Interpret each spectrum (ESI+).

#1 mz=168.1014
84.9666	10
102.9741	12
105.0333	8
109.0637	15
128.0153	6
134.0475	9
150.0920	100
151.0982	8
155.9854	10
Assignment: Likely formula C9H13NO2 ([M+H]+, ion C9H14NO2+). Confidence 0.97. RT 25 s.
Assigned peaks: 105.0333 C7H5O+ (loss of C2H9NO); 109.0637 C7H9O+ (loss of C2H5NO); 150.0920 C9H12NO+ (loss of H2O)

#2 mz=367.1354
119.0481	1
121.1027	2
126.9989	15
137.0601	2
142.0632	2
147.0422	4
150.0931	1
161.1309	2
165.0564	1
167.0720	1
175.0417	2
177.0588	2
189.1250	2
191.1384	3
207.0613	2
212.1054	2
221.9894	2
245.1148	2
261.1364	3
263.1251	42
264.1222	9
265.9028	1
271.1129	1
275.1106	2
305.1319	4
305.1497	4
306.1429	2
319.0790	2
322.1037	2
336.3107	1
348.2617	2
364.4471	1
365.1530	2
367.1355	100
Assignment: Likely formula C16H24O8 ([M+Na]+, ion C16H24NaO8+). Class: Carboxylic acids and derivatives. Confidence 0.93. RT 112 s.
Assigned peaks: 126.9989 C3H4NaO4+; 137.0601 C8H9O2+; 191.1384 C11H20NaO+; 207.0613 C9H12NaO4+; 305.1319 C15H22NaO5+ (loss of CH2O3); 367.1355 precursor

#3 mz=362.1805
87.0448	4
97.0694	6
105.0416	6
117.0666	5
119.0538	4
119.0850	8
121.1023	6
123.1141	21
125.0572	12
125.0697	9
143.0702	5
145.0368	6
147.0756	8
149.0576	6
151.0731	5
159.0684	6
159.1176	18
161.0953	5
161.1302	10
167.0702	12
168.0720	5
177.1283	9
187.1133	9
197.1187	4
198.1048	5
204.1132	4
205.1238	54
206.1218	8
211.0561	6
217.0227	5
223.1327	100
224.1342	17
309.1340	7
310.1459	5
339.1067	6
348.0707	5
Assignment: Likely formula C16H24O8 ([M+NH4]+, ion C16H28NO8+). This ion alone may not settle the call. Confidence 0.92. RT 112 s.
Assigned peaks: 87.0448 C4H7O2+; 119.0850 C9H11+; 143.0702 C7H11O3+; 149.0576 C9H9O2+; 159.1176 C12H15+; 161.0953 C11H13O+; 167.0702 C9H11O3+; 177.1283 C12H17O+; 223.1327 C13H19O3+; 309.1340 C16H21O6+ (loss of 2 H2O + NH3); 310.1459 C12H24NO8+ (loss of C4H4)

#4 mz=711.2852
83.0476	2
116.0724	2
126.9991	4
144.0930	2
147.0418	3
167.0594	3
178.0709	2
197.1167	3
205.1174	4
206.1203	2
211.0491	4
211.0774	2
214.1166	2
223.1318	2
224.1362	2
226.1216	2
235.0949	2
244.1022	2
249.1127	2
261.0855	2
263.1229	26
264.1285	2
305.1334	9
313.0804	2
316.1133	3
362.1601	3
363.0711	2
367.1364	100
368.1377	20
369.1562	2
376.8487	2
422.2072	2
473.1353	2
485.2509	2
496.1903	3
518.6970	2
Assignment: The ion is C32H48NaO16+. Class: Carboxylic acids and derivatives. Confidence 0.98. RT 112 s.
Assigned peaks: 263.1229 C13H20NaO4+

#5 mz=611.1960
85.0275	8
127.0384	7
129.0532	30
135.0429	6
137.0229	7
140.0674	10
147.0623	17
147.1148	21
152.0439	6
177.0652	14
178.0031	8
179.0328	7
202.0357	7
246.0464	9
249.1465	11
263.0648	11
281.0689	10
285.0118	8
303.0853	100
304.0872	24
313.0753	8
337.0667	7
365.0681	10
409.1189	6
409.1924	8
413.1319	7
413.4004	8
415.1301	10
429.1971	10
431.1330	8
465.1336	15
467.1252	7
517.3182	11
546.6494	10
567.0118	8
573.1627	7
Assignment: The ion is C28H35O15+. Confidence 0.99. RT 133 s.
Possible structures for C28H34O15 [M+H]+ (probability): 10% Hesperidin, COc1ccc(C2CC(=O)c3c(O)cc(OC4OC(COC5OC(C)C(O)C(O)C5O)C(O)C(O)C4O)cc3O2)cc1O; 3% COc1cc(O)cc(C2CC(=O)c3c(O)cc(OC4OC(CO)C(O)C(O)C4OC4OC(C)C(O)C(O)C4O)cc3O2)c1; 87% other
Assigned peaks: 85.0275 C4H5O2+; 127.0384 C6H7O3+; 129.0532 C6H9O3+; 135.0429 C8H7O2+; 137.0229 C7H5O3+; 147.1148 C11H15+; 179.0328 C9H7O4+; 249.1465 C15H21O3+; 303.0853 C16H15O6+; 313.0753 C10H17O11+; 365.0681 C13H17O12+; 409.1189 C12H25O15+; 431.1330 C22H23O9+; 465.1336 C22H25O11+

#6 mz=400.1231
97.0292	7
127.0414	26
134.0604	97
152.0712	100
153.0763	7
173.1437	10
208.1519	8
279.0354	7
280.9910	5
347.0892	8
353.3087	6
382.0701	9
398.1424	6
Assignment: Likely formula C17H21NO10 ([M+H]+, ion C17H22NO10+). Confidence 0.93. RT 175 s.
Possible structures for C17H21NO10 [M+H]+ (probability): 14% CNc1ccccc1C(=O)OC1OC(COC(=O)CC(=O)O)C(O)C(O)C1O (in silico); 86% other
Assigned peaks: 97.0292 C5H5O2+; 134.0604 C8H8NO+; 152.0712 C8H10NO2+; 279.0354 C9H11O10+

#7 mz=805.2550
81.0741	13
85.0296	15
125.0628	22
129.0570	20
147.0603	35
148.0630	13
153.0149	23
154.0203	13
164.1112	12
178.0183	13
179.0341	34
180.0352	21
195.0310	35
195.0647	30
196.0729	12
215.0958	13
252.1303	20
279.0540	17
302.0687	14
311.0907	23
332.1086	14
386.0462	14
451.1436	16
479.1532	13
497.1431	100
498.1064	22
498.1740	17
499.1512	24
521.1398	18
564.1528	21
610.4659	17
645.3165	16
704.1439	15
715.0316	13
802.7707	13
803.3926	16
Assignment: Unknown. RT 212 s.

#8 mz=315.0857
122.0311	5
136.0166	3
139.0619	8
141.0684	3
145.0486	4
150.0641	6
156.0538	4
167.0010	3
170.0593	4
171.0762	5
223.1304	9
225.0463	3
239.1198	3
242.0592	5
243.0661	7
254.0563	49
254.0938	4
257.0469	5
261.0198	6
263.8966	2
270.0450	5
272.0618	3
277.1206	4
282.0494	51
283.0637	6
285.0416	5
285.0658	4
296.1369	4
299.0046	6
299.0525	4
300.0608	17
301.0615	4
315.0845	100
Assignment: Likely formula C17H14O6 ([M+H]+, ion C17H15O6+). Confidence 0.92. RT 285 s.
Assigned peaks: 141.0684 C11H9+; 145.0486 C6H9O4+; 243.0661 C14H11O4+ (loss of C3H4O2); 299.0525 C16H11O6+ (loss of CH4); 315.0845 precursor

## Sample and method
Species: Citrus sinensis
Instrument: maXis 4G
Extract: ethanol (100%)
Material: leaf
Study: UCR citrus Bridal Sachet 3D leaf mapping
Tags: citrus, orange, HLB, greening, leaf
MassIVE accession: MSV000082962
